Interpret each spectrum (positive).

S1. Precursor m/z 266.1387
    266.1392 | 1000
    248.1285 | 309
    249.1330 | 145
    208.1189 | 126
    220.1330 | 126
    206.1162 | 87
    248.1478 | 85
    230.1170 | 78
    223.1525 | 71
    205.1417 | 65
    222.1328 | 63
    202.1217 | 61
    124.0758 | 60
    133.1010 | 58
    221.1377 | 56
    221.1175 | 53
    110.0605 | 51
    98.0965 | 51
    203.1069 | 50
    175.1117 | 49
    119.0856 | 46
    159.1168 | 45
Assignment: Composition C14H20NO4+; not identified further. Confidence 0.99. RT 236 s.
Peak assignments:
266.1392: precursor
248.1285: C14H18NO3+ (H2O lost)
230.1170: C14H16NO2+ (2 H2O lost)
221.1175: C13H17O3+ (CH3NO lost)
220.1330: C13H18NO2+ (CH2O2 lost)
203.1069: C13H15O2+ (CH5NO2 lost)
202.1217: C13H16NO+ (CH2O2 + H2O lost)
175.1117: C12H15O+ (C2H5NO3 lost)
159.1168: C12H15+
133.1010: C10H13+
124.0758: C7H10NO+
119.0856: C9H11+
110.0605: C6H8NO+
98.0965: C6H12N+

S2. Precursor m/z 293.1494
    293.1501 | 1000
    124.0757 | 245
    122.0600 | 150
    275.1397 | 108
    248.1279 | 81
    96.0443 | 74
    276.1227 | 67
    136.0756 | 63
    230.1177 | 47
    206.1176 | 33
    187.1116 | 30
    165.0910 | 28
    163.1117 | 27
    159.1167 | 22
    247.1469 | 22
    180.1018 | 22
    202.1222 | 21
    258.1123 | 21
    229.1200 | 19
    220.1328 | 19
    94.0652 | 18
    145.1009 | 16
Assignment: Composition C15H21N2O4+; not identified further. Confidence 0.99. RT 240 s.
Ranked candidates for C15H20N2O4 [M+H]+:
0.06 Epiderstatin, CC1CC(C)C(O)=NC1=CC(=O)CC1CC(=O)N=C(O)C1
0.04 Bripiodionen, CC(C)C1OC(=C2C(=O)C(CC(N)=O)N=C2O)C=CC1C
0.90 none of these
Peak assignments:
293.1501: precursor
276.1227: C15H18NO4+ (NH3 lost)
275.1397: C15H19N2O3+ (H2O lost)
258.1123: C15H16NO3+ (H2O + NH3 lost)
248.1279: C14H18NO3+ (CH3NO lost)
230.1177: C14H16NO2+ (CH5NO2 lost)
220.1328: C13H18NO2+ (C2H3NO2 lost)
206.1176: C12H16NO2+ (C3H5NO2 lost)
202.1222: C13H16NO+ (C2H5NO3 lost)
187.1116: C13H15O+
180.1018: C10H14NO2+
165.0910: C10H13O2+
163.1117: C11H15O+
159.1167: C12H15+
145.1009: C11H13+
136.0756: C8H10NO+
124.0757: C7H10NO+
122.0600: C7H8NO+
96.0443: C5H6NO+
94.0652: C6H8N+

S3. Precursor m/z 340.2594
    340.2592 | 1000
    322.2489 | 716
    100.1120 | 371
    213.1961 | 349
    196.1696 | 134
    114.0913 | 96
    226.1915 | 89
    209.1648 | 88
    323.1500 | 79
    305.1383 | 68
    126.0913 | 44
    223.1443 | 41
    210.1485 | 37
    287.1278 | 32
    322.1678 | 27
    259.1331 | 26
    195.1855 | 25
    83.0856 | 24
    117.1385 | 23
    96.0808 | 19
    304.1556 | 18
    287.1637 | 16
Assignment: Likely formula C18H33N3O3 ([M+H]+, ion C18H34N3O3+). Confidence 0.90. RT 240 s.
Ranked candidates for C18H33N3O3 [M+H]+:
0.17 O=C1CCCCCNC(=O)CCCCC(=O)NCCCCCCN1 (in silico)
0.12 O=C1CCCCCNC(=O)CCCCCNC(=O)CCCCCN1
0.71 none of these
Peak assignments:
340.2592: precursor
322.2489: C18H32N3O2+ (H2O lost)
226.1915: C12H24N3O+
223.1443: C12H19N2O2+
213.1961: C12H25N2O+
210.1485: C12H20NO2+
209.1648: C12H21N2O+
196.1696: C12H22NO+
126.0913: C7H12NO+
114.0913: C6H12NO+
100.1120: C6H14N+

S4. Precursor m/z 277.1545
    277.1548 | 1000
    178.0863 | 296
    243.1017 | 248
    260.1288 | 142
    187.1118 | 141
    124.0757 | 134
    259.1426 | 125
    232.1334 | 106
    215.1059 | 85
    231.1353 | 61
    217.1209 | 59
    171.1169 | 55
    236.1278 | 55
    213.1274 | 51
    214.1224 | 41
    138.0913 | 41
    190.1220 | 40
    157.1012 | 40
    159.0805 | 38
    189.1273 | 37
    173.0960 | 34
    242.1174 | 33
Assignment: Composition C15H21N2O3+; not identified further. Confidence 0.91. RT 242 s.
Peak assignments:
277.1548: precursor
260.1288: C15H18NO3+ (NH3 lost)
242.1174: C15H16NO2+ (H2O + NH3 lost)
236.1278: C13H18NO3+ (C2H3N lost)
232.1334: C14H18NO2+ (CH3NO lost)
215.1059: C14H15O2+ (CH6N2O lost)
214.1224: C14H16NO+ (CH5NO2 lost)
190.1220: C12H16NO+ (C3H5NO2 lost)
189.1273: C13H17O+ (C2H4N2O2 lost)
187.1118: C13H15O+ (C2H6N2O2 lost)
178.0863: C10H12NO2+ (C5H9NO lost)
173.0960: C12H13O+
171.1169: C13H15+
159.0805: C11H11O+
157.1012: C12H13+
138.0913: C8H12NO+
124.0757: C7H10NO+

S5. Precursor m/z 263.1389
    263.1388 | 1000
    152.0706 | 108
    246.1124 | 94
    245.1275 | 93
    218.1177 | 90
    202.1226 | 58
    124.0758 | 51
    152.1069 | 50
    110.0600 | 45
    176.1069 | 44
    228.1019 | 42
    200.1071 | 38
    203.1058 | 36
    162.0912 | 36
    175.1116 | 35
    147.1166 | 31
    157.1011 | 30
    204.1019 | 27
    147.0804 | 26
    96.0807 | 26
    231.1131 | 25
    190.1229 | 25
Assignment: Composition C14H19N2O3+; not identified further. Confidence 0.96. RT 245 s.
Peak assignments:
263.1388: precursor
246.1124: C14H16NO3+ (NH3 lost)
245.1275: C14H17N2O2+ (H2O lost)
231.1131: C13H15N2O2+ (CH4O lost)
228.1019: C14H14NO2+ (H2O + NH3 lost)
218.1177: C13H16NO2+ (CH3NO lost)
204.1019: C12H14NO2+ (C2H5NO lost)
203.1058: C13H15O2+ (CH4N2O lost)
202.1226: C13H16NO+ (CH3NO2 lost)
200.1071: C13H14NO+ (CH5NO2 lost)
190.1229: C12H16NO+ (C2H3NO2 lost)
176.1069: C11H14NO+ (C3H5NO2 lost)
175.1116: C12H15O+ (C2H4N2O2 lost)
162.0912: C10H12NO+
157.1011: C12H13+
152.1069: C9H14NO+
152.0706: C8H10NO2+
147.1166: C11H15+
147.0804: C10H11O+
124.0758: C7H10NO+
110.0600: C6H8NO+
96.0807: C6H10N+

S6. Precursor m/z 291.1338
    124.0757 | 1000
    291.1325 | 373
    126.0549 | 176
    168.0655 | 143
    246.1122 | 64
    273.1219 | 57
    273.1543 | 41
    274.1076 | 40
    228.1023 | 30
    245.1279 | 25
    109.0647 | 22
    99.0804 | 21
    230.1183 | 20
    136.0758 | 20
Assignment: Composition C15H19N2O4+; not identified further. Confidence 0.99. RT 248 s.
Peak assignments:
291.1325: precursor
274.1076: C15H16NO4+ (NH3 lost)
246.1122: C14H16NO3+ (CH3NO lost)
168.0655: C8H10NO3+
126.0549: C6H8NO2+
124.0757: C7H10NO+

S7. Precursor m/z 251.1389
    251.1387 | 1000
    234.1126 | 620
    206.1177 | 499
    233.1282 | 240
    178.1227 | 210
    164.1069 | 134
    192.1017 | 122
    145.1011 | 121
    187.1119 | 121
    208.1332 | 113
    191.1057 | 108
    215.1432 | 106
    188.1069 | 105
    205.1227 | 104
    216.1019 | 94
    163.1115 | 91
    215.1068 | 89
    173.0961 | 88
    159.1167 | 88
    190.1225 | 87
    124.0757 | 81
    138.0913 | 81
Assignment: Likely formula C13H18N2O3 ([M+H]+, ion C13H19N2O3+). Confidence 0.77. RT 249 s.
Peak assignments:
251.1387: precursor
234.1126: C13H16NO3+ (NH3 lost)
233.1282: C13H17N2O2+ (H2O lost)
216.1019: C13H14NO2+ (H2O + NH3 lost)
208.1332: C12H18NO2+ (HNCO lost)
206.1177: C12H16NO2+ (CH3NO lost)
192.1017: C11H14NO2+ (C2H5NO lost)
191.1057: C12H15O2+ (CH4N2O lost)
190.1225: C12H16NO+ (CH3NO2 lost)
188.1069: C12H14NO+ (CH5NO2 lost)
178.1227: C11H16NO+ (C2H3NO2 lost)
173.0961: C12H13O+ (CH6N2O2 lost)
164.1069: C10H14NO+ (C3H5NO2 lost)
163.1115: C11H15O+ (C2H4N2O2 lost)
159.1167: C12H15+ (CH4N2O3 lost)
145.1011: C11H13+
138.0913: C8H12NO+
124.0757: C7H10NO+

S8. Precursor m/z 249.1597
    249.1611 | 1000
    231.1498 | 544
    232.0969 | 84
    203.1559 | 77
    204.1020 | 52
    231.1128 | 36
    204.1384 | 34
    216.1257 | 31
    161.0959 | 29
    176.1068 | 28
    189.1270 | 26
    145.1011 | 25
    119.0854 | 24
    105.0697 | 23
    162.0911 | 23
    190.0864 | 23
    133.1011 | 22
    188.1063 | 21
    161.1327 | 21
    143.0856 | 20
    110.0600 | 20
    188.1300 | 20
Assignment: Composition C14H21N2O2+; not identified further. Confidence 0.97. RT 251 s.
Peak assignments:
249.1611: precursor
231.1498: C14H19N2O+ (H2O lost)
204.1384: C13H18NO+ (CH3NO lost)
204.1020: C12H14NO2+ (C2H7N lost)
190.0864: C11H12NO2+ (C3H9N lost)
189.1270: C13H17O+ (CH4N2O lost)
176.1068: C11H14NO+ (C3H7NO lost)
162.0911: C10H12NO+ (C4H9NO lost)
161.0959: C11H13O+ (C3H8N2O lost)
145.1011: C11H13+
133.1011: C10H13+
119.0854: C9H11+
105.0697: C8H9+

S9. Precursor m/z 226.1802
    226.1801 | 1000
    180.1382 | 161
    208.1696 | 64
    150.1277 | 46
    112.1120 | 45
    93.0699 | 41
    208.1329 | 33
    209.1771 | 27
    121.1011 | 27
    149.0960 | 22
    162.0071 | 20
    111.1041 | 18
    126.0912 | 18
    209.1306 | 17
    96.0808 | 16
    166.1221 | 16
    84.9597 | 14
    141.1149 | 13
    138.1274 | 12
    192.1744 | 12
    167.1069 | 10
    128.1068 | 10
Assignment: Composition C13H24NO2+; not identified further. Confidence 0.99. RT 252 s.
Peak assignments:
226.1801: precursor
208.1696: C13H22NO+ (H2O lost)
180.1382: C11H18NO+ (C2H6O lost)
167.1069: C10H15O2+ (C3H9N lost)
166.1221: C10H16NO+ (C3H8O lost)
150.1277: C10H16N+ (C3H8O2 lost)
149.0960: C10H13O+ (C3H11NO lost)
138.1274: C9H16N+ (C4H8O2 lost)
128.1068: C7H14NO+ (C6H10O lost)
126.0912: C7H12NO+
121.1011: C9H13+
112.1120: C7H14N+
96.0808: C6H10N+
93.0699: C7H9+

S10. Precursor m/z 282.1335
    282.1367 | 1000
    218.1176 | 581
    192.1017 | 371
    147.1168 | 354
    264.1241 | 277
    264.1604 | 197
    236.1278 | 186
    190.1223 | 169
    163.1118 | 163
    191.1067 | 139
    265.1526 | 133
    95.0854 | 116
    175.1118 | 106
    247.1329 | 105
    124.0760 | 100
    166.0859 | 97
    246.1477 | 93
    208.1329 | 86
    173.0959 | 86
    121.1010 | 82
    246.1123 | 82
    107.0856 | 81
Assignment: Composition C14H20NO5+; not identified further. Confidence 0.99. RT 254 s.
Peak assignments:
282.1367: precursor
246.1123: C14H16NO3+ (2 H2O lost)
236.1278: C13H18NO3+ (CH2O2 lost)
218.1176: C13H16NO2+ (CH2O2 + H2O lost)
208.1329: C12H18NO2+ (C2H2O3 lost)
192.1017: C11H14NO2+ (C3H6O3 lost)
191.1067: C12H15O2+ (C2H5NO3 lost)
190.1223: C12H16NO+ (C2H4O4 lost)
175.1118: C12H15O+
173.0959: C12H13O+
166.0859: C9H12NO2+
163.1118: C11H15O+
147.1168: C11H15+
124.0760: C7H10NO+
121.1010: C9H13+
107.0856: C8H11+
95.0854: C7H11+

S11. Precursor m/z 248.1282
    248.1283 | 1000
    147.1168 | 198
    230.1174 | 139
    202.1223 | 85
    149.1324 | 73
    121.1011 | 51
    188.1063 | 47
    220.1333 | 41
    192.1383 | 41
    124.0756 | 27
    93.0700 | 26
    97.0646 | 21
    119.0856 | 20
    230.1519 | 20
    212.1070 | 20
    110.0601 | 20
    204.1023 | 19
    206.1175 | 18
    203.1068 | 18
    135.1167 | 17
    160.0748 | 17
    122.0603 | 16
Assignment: Composition C14H18NO3+; not identified further. Confidence 1.00. RT 255 s.
Peak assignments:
248.1283: precursor
230.1174: C14H16NO2+ (H2O lost)
220.1333: C13H18NO2+ (CO lost)
212.1070: C14H14NO+ (2 H2O lost)
206.1175: C12H16NO2+ (C2H2O lost)
204.1023: C12H14NO2+ (C2H4O lost)
203.1068: C13H15O2+ (CH3NO lost)
202.1223: C13H16NO+ (CH2O2 lost)
192.1383: C12H18NO+ (C2O2 lost)
188.1063: C12H14NO+ (C2H4O2 lost)
160.0748: C10H10NO+ (C4H8O2 lost)
149.1324: C11H17+ (C3HNO3 lost)
147.1168: C11H15+
135.1167: C10H15+
124.0756: C7H10NO+
122.0603: C7H8NO+
121.1011: C9H13+
119.0856: C9H11+
110.0601: C6H8NO+
97.0646: C6H9O+
93.0700: C7H9+

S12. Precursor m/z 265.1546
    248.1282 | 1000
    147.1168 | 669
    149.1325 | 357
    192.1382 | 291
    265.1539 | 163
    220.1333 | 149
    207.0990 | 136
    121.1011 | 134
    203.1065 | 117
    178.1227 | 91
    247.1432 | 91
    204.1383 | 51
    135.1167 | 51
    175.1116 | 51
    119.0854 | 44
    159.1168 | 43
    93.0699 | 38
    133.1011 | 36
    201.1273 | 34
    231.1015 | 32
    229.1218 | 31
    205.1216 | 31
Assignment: Composition C14H21N2O3+; not identified further. Confidence 0.99. RT 257 s.
Peak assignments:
265.1539: precursor
248.1282: C14H18NO3+ (NH3 lost)
247.1432: C14H19N2O2+ (H2O lost)
220.1333: C13H18NO2+ (CH3NO lost)
204.1383: C13H18NO+ (CH3NO2 lost)
203.1065: C13H15O2+ (CH6N2O lost)
192.1382: C12H18NO+ (C2H3NO2 lost)
178.1227: C11H16NO+ (C3H5NO2 lost)
175.1116: C12H15O+ (C2H6N2O2 lost)
159.1168: C12H15+
149.1325: C11H17+
147.1168: C11H15+
135.1167: C10H15+
121.1011: C9H13+
119.0854: C9H11+

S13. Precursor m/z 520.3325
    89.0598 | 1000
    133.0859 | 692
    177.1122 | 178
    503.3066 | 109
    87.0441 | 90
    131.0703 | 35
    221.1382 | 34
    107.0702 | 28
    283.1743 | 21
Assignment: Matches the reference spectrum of undecaethylene glycol. Formula C22H46O12, ion [M+NH4]+, structure OCCOCCOCCOCCOCCOCCOCCOCCOCCOCCOCCO. Belongs to Organooxygen compounds. RT 258 s.
Peak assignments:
503.3066: C22H47O12+ (NH3 lost)
221.1382: C10H21O5+ from *CCOCCOCCOCCOCCO
177.1122: C8H17O4+ from *CCOCCOCCOCCO
133.0859: C6H13O3+ from *CCOCCOCCO
131.0703: C6H11O3+
89.0598: C4H9O2+ from *CCOCCO
87.0441: C4H7O2+

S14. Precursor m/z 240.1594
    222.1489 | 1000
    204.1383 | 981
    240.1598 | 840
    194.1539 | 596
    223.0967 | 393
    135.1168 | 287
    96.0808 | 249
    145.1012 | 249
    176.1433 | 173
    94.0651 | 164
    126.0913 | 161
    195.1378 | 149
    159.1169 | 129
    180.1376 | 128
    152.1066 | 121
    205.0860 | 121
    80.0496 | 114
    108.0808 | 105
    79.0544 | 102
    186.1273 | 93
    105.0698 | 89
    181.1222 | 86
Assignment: Composition C13H22NO3+; not identified further. Confidence 1.00. RT 259 s.
Peak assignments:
240.1598: precursor
222.1489: C13H20NO2+ (H2O lost)
204.1383: C13H18NO+ (2 H2O lost)
195.1378: C12H19O2+ (CH3NO lost)
194.1539: C12H20NO+ (CH2O2 lost)
186.1273: C13H16N+ (3 H2O lost)
181.1222: C11H17O2+ (C2H5NO lost)
180.1376: C11H18NO+ (C2H4O2 lost)
176.1433: C12H18N+ (CH2O2 + H2O lost)
159.1169: C12H15+ (CH7NO3 lost)
152.1066: C9H14NO+ (C4H8O2 lost)
145.1012: C11H13+ (C2H9NO3 lost)
135.1168: C10H15+
126.0913: C7H12NO+
108.0808: C7H10N+
105.0698: C8H9+
96.0808: C6H10N+
94.0651: C6H8N+
80.0496: C5H6N+
79.0544: C6H7+

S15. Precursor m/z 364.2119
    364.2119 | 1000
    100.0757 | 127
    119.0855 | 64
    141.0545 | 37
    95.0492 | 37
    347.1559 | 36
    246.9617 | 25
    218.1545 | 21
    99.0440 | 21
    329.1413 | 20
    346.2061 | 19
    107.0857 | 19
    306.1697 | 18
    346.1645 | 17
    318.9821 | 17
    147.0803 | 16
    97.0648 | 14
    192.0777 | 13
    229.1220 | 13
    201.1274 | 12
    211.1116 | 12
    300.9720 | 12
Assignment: Composition C20H30NO5+; not identified further. Confidence 0.97. RT 260 s.
Peak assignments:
364.2119: precursor
306.1697: C17H24NO4+ (C3H6O lost)
229.1220: C15H17O2+
218.1545: C14H20NO+
201.1274: C14H17O+
192.0777: C11H12O3+•
147.0803: C10H11O+
141.0545: C7H9O3+
119.0855: C9H11+
107.0857: C8H11+
100.0757: C5H10NO+
99.0440: C5H7O2+
97.0648: C6H9O+
95.0492: C6H7O+

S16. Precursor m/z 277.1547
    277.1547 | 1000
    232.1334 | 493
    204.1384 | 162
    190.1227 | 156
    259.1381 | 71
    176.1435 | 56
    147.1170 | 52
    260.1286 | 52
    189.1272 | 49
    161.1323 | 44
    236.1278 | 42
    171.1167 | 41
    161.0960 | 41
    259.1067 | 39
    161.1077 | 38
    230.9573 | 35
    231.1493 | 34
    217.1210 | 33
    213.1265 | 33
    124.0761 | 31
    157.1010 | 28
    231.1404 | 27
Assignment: Likely formula C15H20N2O3 ([M+H]+, ion C15H21N2O3+). Confidence 0.86. RT 263 s.
Peak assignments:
277.1547: precursor
260.1286: C15H18NO3+ (NH3 lost)
236.1278: C13H18NO3+ (C2H3N lost)
232.1334: C14H18NO2+ (CH3NO lost)
231.1493: C14H19N2O+ (CH2O2 lost)
204.1384: C13H18NO+ (C2H3NO2 lost)
190.1227: C12H16NO+ (C3H5NO2 lost)
189.1272: C13H17O+ (C2H4N2O2 lost)
176.1435: C12H18N+
171.1167: C13H15+
161.1323: C12H17+
161.1077: C10H13N2+
161.0960: C11H13O+
157.1010: C12H13+
147.1170: C11H15+
124.0761: C7H10NO+

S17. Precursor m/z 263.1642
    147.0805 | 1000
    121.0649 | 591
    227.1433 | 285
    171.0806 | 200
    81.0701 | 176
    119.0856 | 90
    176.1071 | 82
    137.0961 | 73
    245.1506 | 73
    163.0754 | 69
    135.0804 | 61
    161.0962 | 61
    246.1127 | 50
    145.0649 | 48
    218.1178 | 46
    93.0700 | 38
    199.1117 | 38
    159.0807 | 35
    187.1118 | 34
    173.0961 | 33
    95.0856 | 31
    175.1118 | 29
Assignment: Likely formula C16H22O3 ([M+H]+, ion C16H23O3+). Confidence 0.82. RT 264 s.
Peak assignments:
227.1433: C16H19O+ (2 H2O lost)
163.0754: C10H11O2+
161.0962: C11H13O+
147.0805: C10H11O+
145.0649: C10H9O+
137.0961: C9H13O+
135.0804: C9H11O+
121.0649: C8H9O+
119.0856: C9H11+
81.0701: C6H9+

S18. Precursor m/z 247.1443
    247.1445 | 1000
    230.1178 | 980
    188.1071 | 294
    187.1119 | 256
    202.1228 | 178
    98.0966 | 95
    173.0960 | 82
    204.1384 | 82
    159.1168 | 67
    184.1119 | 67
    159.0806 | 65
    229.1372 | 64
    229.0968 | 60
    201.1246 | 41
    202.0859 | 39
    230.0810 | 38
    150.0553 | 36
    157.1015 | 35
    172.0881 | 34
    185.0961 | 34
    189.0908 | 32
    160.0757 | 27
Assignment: Composition C14H19N2O2+; not identified further. Confidence 0.99. RT 265 s.
Peak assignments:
247.1445: precursor
230.1178: C14H16NO2+ (NH3 lost)
204.1384: C13H18NO+ (HNCO lost)
202.1228: C13H16NO+ (CH3NO lost)
202.0859: C12H12NO2+ (C2H7N lost)
188.1071: C12H14NO+ (C2H5NO lost)
187.1119: C13H15O+ (CH4N2O lost)
184.1119: C13H14N+ (CH5NO2 lost)
173.0960: C12H13O+ (C2H6N2O lost)
159.1168: C12H15+ (C2H4N2O2 lost)
159.0806: C11H11O+ (C3H8N2O lost)
98.0966: C6H12N+

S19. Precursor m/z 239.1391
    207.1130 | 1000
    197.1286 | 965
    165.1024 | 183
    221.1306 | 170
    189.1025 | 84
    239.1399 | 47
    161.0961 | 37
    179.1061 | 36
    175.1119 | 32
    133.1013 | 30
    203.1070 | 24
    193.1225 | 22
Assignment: Likely formula C12H18N2O3 ([M+H]+, ion C12H19N2O3+). Confidence 0.92. RT 266 s.
Peak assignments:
239.1399: precursor
207.1130: C11H15N2O2+ (CH4O lost)
197.1286: C10H17N2O2+ (C2H2O lost)
189.1025: C11H13N2O+ (CH6O2 lost)
165.1024: C9H13N2O+ (C3H6O2 lost)

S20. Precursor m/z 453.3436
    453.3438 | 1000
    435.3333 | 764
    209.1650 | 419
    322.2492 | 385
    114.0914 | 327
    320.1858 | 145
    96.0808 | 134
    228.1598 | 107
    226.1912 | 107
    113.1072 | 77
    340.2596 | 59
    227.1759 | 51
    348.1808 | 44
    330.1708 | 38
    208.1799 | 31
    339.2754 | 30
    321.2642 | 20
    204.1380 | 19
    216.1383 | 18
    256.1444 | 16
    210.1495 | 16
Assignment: Composition C24H45N4O4+; not identified further. Class: Lactams. Confidence 0.99. RT 267 s.
Peak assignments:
453.3438: precursor
435.3333: C24H43N4O3+ (H2O lost)
340.2596: C18H34N3O3+
322.2492: C18H32N3O2+
228.1598: C12H22NO3+
227.1759: C12H23N2O2+
226.1912: C12H24N3O+
209.1650: C12H21N2O+
208.1799: C12H22N3+
114.0914: C6H12NO+
113.1072: C6H13N2+
96.0808: C6H10N+

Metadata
Source given for the study: environmental samples
Acquired on: Q Exactive
Study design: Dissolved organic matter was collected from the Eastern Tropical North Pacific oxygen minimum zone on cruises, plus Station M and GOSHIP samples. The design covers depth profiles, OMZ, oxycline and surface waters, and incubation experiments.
Extract: solid phase extraction (PPL), methanol
Method: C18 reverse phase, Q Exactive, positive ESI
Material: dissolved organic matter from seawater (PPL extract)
Setting: oxycline
Title: Lab ETNP 2017 and 2018
Tags: DOM, marine metabolomes
Accession: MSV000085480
